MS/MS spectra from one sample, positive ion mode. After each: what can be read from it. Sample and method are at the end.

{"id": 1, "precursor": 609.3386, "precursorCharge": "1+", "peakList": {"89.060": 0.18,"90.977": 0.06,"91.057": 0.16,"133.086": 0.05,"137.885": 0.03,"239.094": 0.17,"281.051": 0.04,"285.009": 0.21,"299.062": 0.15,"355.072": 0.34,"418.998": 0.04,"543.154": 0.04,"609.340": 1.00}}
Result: Unassigned. RT 6.1 min.

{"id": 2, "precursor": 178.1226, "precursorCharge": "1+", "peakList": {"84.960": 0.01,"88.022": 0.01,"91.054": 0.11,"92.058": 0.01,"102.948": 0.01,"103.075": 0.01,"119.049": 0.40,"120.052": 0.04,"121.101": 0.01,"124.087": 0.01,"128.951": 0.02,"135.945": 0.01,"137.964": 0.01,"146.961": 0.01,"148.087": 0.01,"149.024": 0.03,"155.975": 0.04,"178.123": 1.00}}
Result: Ion formula C11H16NO+; adduct and structure open. RT 6.2 min.
Peak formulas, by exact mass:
  91.054: C7H7+ loss of C4H9NO
  119.049: C8H7O+ loss of C3H9N
  178.123: precursor

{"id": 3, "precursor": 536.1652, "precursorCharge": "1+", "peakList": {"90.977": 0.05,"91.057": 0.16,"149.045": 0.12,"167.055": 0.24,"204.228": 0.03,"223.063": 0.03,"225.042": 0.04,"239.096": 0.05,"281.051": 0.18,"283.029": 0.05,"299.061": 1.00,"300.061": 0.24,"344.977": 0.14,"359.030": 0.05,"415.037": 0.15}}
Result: No annotation. RT 6.2 min.

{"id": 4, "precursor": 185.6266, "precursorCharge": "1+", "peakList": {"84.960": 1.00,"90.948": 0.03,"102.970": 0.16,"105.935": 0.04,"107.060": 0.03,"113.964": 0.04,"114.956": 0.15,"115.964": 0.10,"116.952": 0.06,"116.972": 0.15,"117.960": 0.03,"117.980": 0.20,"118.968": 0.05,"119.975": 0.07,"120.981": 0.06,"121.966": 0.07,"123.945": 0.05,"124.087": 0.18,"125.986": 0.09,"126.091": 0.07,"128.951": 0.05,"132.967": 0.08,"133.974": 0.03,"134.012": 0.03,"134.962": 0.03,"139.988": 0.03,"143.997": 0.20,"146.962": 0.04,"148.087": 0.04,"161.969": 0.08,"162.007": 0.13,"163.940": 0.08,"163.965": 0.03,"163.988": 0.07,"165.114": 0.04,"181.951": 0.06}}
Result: No confident match or formula. RT 6.2 min.

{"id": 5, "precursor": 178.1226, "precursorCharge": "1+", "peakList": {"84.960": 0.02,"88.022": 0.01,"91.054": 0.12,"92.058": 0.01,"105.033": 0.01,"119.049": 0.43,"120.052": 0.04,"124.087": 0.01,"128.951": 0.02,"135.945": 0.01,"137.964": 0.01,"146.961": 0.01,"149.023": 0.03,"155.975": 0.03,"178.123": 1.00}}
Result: Ion formula C11H16NO+; adduct and structure open. RT 6.3 min.
Peak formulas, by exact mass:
  91.054: C7H7+ loss of C4H9NO
  119.049: C8H7O+ loss of C3H9N
  178.123: precursor
Ranked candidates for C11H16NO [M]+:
  trimethyl(phenacyl)azanium, C[N+](C)(C)CC(=O)c1ccccc1: 31%
  something else: 69%

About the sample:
Instrument: Q Exactive
Sample: run type: blank
Study: ONR RatStudy
